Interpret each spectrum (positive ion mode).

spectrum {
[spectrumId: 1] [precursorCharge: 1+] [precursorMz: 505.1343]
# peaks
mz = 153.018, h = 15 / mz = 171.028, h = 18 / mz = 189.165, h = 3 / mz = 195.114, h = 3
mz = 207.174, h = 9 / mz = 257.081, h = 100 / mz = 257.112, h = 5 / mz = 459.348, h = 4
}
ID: Likely formula C24H24O12 ([M+H]+, ion C24H25O12+). Class: Flavonoids. tR 11.4 min.
Peak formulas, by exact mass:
- m/z 153.018 C7H5O4+
- m/z 171.028 C7H7O5+
- m/z 257.081 C15H13O4+
Chance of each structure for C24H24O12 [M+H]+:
- O=C(O)CC(=O)OCC1OC(Oc2cc(O)c3c(c2)OC(c2ccccc2)CC3=O)C(O)C(O)C1O (in silico): 21%
- something else: 79%

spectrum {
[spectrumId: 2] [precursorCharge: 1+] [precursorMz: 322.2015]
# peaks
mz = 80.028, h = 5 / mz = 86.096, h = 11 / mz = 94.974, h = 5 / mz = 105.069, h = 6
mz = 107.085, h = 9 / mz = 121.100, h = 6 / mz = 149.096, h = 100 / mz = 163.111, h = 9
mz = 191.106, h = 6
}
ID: The ion is C18H28NO4+. Class: Carboxylic acids and derivatives. tR 11.5 min.
Peak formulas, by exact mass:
- m/z 86.096 C5H12N+
- m/z 105.069 C8H9+
- m/z 107.085 C8H11+
- m/z 121.100 C9H13+
- m/z 149.096 C10H13O+
- m/z 163.111 C11H15O+
- m/z 191.106 C12H15O2+

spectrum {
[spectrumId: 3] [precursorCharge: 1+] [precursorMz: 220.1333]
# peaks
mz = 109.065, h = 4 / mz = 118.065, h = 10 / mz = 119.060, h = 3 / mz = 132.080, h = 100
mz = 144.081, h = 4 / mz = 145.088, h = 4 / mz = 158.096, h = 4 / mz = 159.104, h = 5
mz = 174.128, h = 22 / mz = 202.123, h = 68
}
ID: Likely formula C13H17NO2 ([M+H]+, ion C13H18NO2+). tR 11.5 min.
Peak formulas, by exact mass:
- m/z 118.065 C8H8N+
- m/z 132.080 C9H10N+ loss of C4H8O2
- m/z 144.081 C10H10N+ loss of C3H8O2
- m/z 174.128 C12H16N+ loss of CH2O2
- m/z 202.123 C13H16NO+ loss of H2O

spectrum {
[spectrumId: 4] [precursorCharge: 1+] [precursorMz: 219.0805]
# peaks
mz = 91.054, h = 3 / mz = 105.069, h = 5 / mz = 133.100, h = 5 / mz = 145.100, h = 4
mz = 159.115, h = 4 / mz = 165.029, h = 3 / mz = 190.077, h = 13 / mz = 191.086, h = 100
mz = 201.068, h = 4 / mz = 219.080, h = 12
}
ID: The ion is C16H11O+. tR 11.6 min.
Peak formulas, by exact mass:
- m/z 190.077 C15H10+•
- m/z 191.086 C15H11+ loss of CO
- m/z 201.068 C16H9+ loss of H2O
- m/z 219.080 C16H11O+ (precursor)

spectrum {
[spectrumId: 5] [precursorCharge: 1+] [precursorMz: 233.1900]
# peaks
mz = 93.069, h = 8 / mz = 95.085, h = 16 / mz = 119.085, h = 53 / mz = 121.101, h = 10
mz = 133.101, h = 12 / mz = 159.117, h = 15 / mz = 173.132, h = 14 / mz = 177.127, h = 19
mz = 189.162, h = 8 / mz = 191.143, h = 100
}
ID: The ion is C16H25O+. tR 11.7 min.
Peak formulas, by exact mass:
- m/z 93.069 C7H9+
- m/z 95.085 C7H11+
- m/z 119.085 C9H11+
- m/z 121.101 C9H13+
- m/z 133.101 C10H13+
- m/z 159.117 C12H15+ loss of C4H10O
- m/z 173.132 C13H17+ loss of C3H8O
- m/z 177.127 C12H17O+ loss of C4H8
- m/z 189.162 C14H21+ loss of C2H4O
- m/z 191.143 C13H19O+ loss of C3H6

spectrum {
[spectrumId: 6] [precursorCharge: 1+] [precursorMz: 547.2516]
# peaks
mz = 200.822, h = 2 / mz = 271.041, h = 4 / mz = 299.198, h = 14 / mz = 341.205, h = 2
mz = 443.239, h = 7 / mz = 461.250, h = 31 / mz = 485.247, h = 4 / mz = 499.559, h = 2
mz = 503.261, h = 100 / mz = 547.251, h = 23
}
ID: Likely formula C27H40O10 ([M+Na]+, ion C27H40NaO10+). tR 12.0 min.
Peak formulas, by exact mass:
- m/z 299.198 C18H28NaO2+
- m/z 443.239 C24H36NaO6+
- m/z 461.250 C24H38NaO7+ loss of C3H2O3
- m/z 503.261 C26H40NaO8+ loss of CO2
- m/z 547.251 C27H40NaO10+ (precursor)

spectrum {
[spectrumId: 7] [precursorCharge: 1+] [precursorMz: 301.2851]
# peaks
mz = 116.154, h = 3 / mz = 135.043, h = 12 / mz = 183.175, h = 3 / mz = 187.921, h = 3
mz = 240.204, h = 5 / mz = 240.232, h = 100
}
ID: The ion is C17H37N2O2+. tR 12.3 min.
Peak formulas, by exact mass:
- m/z 240.232 C15H30NO+ loss of C2H7NO
Chance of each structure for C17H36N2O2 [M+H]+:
- lauramidopropyl dimethylamine oxide, CCCCCCCCCCCC(=O)NCCC[N+](C)(C)[O-]: 22%
- something else: 78%

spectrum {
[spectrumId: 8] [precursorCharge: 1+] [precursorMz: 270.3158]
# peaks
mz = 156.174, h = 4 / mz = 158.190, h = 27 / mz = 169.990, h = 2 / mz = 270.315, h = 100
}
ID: The ion is C18H40N+. Class: Organonitrogen compounds. tR 13.7 min.
Peak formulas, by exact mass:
- m/z 156.174 C10H22N+
- m/z 158.190 C10H24N+
- m/z 270.315 C18H40N+ (precursor)

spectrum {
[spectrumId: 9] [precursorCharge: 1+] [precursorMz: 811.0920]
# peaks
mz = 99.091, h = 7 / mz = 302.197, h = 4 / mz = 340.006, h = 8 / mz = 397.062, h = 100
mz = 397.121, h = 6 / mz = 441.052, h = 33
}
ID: Not annotated. tR 14.0 min.

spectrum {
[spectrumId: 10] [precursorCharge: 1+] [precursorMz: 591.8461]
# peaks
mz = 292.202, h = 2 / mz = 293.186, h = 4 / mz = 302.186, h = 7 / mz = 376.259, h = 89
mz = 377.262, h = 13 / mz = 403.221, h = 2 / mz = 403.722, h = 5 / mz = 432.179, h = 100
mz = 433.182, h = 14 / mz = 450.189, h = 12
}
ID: No annotation. tR 14.3 min.

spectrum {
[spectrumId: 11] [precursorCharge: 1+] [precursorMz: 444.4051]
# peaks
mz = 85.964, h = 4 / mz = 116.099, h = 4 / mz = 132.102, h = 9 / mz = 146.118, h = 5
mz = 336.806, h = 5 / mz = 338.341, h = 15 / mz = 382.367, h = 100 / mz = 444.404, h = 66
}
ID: The ion is C26H54NO4+. tR 14.5 min.
Peak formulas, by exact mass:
- m/z 132.102 C6H14NO2+
- m/z 146.118 C7H16NO2+
- m/z 338.341 C22H44NO+
- m/z 382.367 C24H48NO2+ loss of C2H6O2
- m/z 444.404 C26H54NO4+ (precursor)
Chance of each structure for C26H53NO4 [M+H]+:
- CCCCCCCCC=CCCCCCCCCN(CCOCCO)CCOCCO: 17%
- something else: 83%

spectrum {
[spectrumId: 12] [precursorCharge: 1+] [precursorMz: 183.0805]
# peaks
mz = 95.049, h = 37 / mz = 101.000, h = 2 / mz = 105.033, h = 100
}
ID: Likely formula C13H10O ([M+H]+, ion C13H11O+). tR 14.7 min.
Peak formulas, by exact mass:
- m/z 95.049 C6H7O+ loss of C7H4
- m/z 105.033 C7H5O+ loss of C6H6
Chance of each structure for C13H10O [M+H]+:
- Benzophenone, O=C(c1ccccc1)c1ccccc1: 48%
- something else: 52%

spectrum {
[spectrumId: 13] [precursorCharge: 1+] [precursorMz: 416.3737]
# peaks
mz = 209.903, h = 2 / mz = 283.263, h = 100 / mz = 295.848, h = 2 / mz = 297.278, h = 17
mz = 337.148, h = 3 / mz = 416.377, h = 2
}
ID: The ion is C24H50NO4+. Class: Fatty Acyls. tR 14.9 min.
Peak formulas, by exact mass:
- m/z 283.263 C18H35O2+
- m/z 297.278 C19H37O2+

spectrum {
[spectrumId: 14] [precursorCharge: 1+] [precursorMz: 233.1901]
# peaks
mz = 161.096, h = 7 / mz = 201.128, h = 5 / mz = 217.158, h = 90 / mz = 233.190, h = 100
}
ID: The ion is C16H25O+. tR 15.0 min.
Peak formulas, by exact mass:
- m/z 161.096 C11H13O+ loss of C5H12
- m/z 217.158 C15H21O+ loss of CH4
- m/z 233.190 C16H25O+ (precursor)

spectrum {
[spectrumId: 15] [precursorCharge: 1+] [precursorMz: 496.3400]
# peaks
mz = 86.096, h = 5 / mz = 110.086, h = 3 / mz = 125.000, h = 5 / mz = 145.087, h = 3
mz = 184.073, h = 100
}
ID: The ion is C24H51NO7P+. Class: Glycerophospholipids. tR 15.5 min.
Peak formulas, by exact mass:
- m/z 86.096 C5H12N+
- m/z 125.000 C2H6O4P+
- m/z 184.073 C5H15NO4P+

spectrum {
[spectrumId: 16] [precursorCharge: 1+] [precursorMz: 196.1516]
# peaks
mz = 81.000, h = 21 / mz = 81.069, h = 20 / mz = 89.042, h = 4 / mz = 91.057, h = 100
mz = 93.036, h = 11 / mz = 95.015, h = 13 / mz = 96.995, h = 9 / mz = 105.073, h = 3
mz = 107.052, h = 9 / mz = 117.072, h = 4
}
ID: No annotation. tR 15.7 min.

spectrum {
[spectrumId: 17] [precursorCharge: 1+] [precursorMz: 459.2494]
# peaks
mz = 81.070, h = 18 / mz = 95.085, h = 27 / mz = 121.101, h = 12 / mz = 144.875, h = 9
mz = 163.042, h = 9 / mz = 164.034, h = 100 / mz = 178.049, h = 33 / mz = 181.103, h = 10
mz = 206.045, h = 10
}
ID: The ion is C25H35N2O6+. tR 15.7 min.
Peak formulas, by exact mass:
- m/z 81.070 C6H9+
- m/z 95.085 C7H11+
- m/z 121.101 C9H13+
- m/z 164.034 C8H6NO3+
- m/z 178.049 C9H8NO3+

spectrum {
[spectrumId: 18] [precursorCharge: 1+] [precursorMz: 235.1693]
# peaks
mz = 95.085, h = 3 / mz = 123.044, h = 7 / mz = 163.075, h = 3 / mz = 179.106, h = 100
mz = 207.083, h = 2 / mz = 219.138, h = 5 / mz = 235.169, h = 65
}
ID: The ion is C15H23O2+. tR 15.8 min.
Peak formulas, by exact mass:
- m/z 123.044 C7H7O2+
- m/z 179.106 C11H15O2+ loss of C4H8
- m/z 235.169 C15H23O2+ (precursor)

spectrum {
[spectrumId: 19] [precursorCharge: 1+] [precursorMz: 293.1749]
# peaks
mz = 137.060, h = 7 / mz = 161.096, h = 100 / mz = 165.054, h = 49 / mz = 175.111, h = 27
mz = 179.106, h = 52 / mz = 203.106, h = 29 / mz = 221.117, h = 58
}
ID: The ion is C17H25O4+. tR 16.0 min.
Peak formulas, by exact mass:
- m/z 161.096 C11H13O+
- m/z 165.054 C9H9O3+
- m/z 175.111 C12H15O+
- m/z 179.106 C11H15O2+
- m/z 203.106 C13H15O2+ loss of C4H10O2
- m/z 221.117 C13H17O3+ loss of C4H8O

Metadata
Species: Sorghum bicolor
Instrument: Orbitrap Fusion
Method: HSS T3 reversed-phase LC, positive ESI, Orbitrap Fusion
Strain: accession PI29
Material: root
Data set: Sorghum Root Metabolomics
MassIVE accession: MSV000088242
